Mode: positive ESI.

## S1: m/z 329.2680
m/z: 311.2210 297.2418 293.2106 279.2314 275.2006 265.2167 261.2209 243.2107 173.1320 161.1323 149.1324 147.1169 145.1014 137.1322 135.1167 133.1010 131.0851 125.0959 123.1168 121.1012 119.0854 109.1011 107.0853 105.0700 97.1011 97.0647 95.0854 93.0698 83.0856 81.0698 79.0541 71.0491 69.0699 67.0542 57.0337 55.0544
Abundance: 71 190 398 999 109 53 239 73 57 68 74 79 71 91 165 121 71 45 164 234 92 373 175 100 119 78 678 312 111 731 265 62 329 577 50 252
annotation: - - - [C18H31O2+] - - [C18H29O+] - [C13H17+] [C12H17+] [C11H17+] [C11H15+] [C11H13+] [C10H17+] [C10H15+] [C10H13+] [C10H11+] [C8H13O+] [C9H15+] [C9H13+] [C9H11+] [C8H13+] [C8H11+] [C8H9+] [C7H13+] [C6H9O+] [C7H11+] [C7H9+] [C6H11+] [C6H9+] [C6H7+] [C4H7O+] [C5H9+] [C5H7+] - [C4H7+]
Call: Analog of FA 18:1;O2; mass difference +14.0157, +CH2. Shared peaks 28, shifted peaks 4. So [M+H]+ of C19H36O4. Suggests one more CH2 (methylated form or homolog). The formula is firmer than the structure. Elutes at 372 s.

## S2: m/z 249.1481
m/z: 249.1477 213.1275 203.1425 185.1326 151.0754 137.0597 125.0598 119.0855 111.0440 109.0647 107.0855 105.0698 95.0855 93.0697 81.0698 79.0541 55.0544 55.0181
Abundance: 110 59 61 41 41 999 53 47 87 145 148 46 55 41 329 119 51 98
annotation: [C15H21O3+ (precursor)] [C15H17O+] [C14H19O+] [C14H17+] [C9H11O2+] [C8H9O2+] [C7H9O2+] [C9H11+] [C6H7O2+] [C7H9O+] [C8H11+] [C8H9+] [C7H11+] [C7H9+] [C6H9+] [C6H7+] [C4H7+] [C3H3O+]
Call: Composition C15H21O3+; not identified further. Estimated probability 1.00. Elutes at 372 s.

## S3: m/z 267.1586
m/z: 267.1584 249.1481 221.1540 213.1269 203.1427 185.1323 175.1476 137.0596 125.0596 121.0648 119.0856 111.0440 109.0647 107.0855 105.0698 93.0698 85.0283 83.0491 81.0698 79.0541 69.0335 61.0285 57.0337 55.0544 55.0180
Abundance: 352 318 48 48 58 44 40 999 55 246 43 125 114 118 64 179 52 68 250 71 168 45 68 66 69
annotation: [C15H23O4+ (precursor)] [C15H21O3+] [C14H21O2+] [C15H17O+] [C14H19O+] [C14H17+] [C13H19+] [C8H9O2+] [C7H9O2+] [C8H9O+] [C9H11+] [C6H7O2+] [C7H9O+] [C8H11+] [C8H9+] [C7H9+] [C4H5O2+] [C5H7O+] [C6H9+] [C6H7+] [C4H5O+] [C2H5O2+] [C3H5O+] [C4H7+] [C3H3O+]
Call: Composition C15H23O4+; not identified further. Estimated probability 1.00. Elutes at 372 s.

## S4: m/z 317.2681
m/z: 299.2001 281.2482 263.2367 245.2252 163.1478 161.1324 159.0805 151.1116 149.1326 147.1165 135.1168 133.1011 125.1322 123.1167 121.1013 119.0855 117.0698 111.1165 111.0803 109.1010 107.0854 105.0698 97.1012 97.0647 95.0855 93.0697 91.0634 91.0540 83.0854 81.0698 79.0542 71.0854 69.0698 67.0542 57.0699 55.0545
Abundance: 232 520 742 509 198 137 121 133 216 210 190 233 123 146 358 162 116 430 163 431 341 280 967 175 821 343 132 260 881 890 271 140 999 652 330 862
annotation: - - [C18H31O+] - - - - - - - - - - - - - - - - [C8H13+] - - [C7H13+] - [C7H11+] - - - [C6H11+] [C6H9+] - [C5H11+] [C5H9+] [C5H7+] [C4H9+] [C4H7+]
Call: [M+H]+ of C18H36O4. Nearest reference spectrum 9,10-Dihydroxystearic acid, CCCCCCCCC(O)C(O)CCCCCCCC(=O)O; the fit is partial, so an isomer is as likely. Branching and double-bond position are not determined by this spectrum. Belongs to Fatty Acyls. Elutes at 372 s.

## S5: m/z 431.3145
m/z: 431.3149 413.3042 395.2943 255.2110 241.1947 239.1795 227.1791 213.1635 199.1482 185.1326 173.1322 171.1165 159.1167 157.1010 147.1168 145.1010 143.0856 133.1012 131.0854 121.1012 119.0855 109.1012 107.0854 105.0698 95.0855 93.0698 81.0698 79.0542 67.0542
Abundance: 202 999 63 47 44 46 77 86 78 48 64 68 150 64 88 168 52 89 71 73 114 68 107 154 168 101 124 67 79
annotation: [C27H43O4+ (precursor)] [C27H41O3+] [C27H39O2+] [C19H27+] [C18H25+] [C18H23+] [C17H23+] [C16H21+] [C15H19+] [C14H17+] [C13H17+] [C13H15+] [C12H15+] [C12H13+] [C11H15+] [C11H13+] [C11H11+] [C10H13+] [C10H11+] [C9H13+] [C9H11+] [C8H13+] [C8H11+] [C8H9+] [C7H11+] [C7H9+] [C6H9+] [C6H7+] [C5H7+]
Call: Composition C27H43O4+; not identified further. Likely class: Steroids and steroid derivatives. Estimated probability 1.00. Elutes at 372 s.

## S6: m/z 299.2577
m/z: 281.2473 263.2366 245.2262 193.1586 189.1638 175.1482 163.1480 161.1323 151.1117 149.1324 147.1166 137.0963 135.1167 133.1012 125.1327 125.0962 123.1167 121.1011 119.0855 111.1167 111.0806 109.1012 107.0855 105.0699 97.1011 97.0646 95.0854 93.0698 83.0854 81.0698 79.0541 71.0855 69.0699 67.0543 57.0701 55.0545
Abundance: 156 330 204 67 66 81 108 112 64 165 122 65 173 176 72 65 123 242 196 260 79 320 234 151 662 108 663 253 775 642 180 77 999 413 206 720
annotation: [C18H33O2+] [C18H31O+] [C18H29+] - - - [C12H19+] [C12H17+] [C10H15O+] [C11H17+] [C11H15+] [C9H13O+] [C10H15+] [C10H13+] [C9H17+] [C8H13O+] [C9H15+] [C9H13+] [C9H11+] [C8H15+] [C7H11O+] [C8H13+] [C8H11+] [C8H9+] [C7H13+] [C6H9O+] [C7H11+] [C7H9+] [C6H11+] [C6H9+] [C6H7+] [C5H11+] [C5H9+] [C5H7+] [C4H9+] [C4H7+]
Call: Composition C18H35O3+; not identified further. Estimated probability 1.00. Elutes at 372 s.

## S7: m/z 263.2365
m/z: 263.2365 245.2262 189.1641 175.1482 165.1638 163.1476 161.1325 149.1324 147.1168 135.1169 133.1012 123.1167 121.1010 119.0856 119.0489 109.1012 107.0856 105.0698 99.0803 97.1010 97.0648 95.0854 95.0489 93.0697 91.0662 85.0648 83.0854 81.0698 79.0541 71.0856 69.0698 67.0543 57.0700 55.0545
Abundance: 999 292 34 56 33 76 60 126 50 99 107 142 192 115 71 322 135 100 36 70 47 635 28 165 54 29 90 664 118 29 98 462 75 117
annotation: [C18H31O+ (precursor)] [C18H29+] [C14H21+] [C13H19+] [C12H21+] [C12H19+] [C12H17+] [C11H17+] [C11H15+] [C10H15+] [C10H13+] [C9H15+] [C9H13+] [C9H11+] - [C8H13+] [C8H11+] [C8H9+] [C6H11O+] [C7H13+] [C6H9O+] [C7H11+] [C6H7O+] [C7H9+] - [C5H9O+] [C6H11+] [C6H9+] [C6H7+] [C5H11+] [C5H9+] [C5H7+] [C4H9+] [C4H7+]
Call: Composition C18H31O+; not identified further. Likely class: Fatty Acyls. Estimated probability 1.00. Elutes at 373 s.

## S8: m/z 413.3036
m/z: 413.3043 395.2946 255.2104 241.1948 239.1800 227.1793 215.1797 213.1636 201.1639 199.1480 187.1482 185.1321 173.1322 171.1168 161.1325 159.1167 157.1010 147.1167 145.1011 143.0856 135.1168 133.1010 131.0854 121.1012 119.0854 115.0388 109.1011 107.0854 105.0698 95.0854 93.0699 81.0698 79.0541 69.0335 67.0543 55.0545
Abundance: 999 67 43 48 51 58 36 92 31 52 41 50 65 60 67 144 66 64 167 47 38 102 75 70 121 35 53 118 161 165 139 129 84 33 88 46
annotation: [C27H41O3+ (precursor)] - - - [C18H23+] [C17H23+] [C16H23+] [C16H21+] [C15H21+] [C15H19+] [C14H19+] [C14H17+] [C13H17+] [C13H15+] [C12H17+] [C12H15+] [C12H13+] [C11H15+] [C11H13+] [C11H11+] [C10H15+] [C10H13+] [C10H11+] [C9H13+] [C9H11+] - [C8H13+] [C8H11+] [C8H9+] [C7H11+] [C7H9+] [C6H9+] [C6H7+] - [C5H7+] [C4H7+]
Call: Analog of Dehydroeburicoic acid (C=C(CCC(C(=O)O)C1CCC2(C)C3=CCC4C(C)(CCC(O)C4(C)C)C3=CCC12C)C(C)C); mass difference -56.0626, -C4H8. 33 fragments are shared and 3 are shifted. So [M+H]+ of C27H40O3. The link is tentative. Co-elutes with S5, which gives this ion as a fragment: possibly formed in the source. Elutes at 373 s.

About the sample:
Organism: Mus musculus
Instrument: Q Exactive
Extract: 70% methanol
Material: cecum
Data set: BAAT knockout mouse metabolome
Keywords: Mouse, bile acid, BAAT
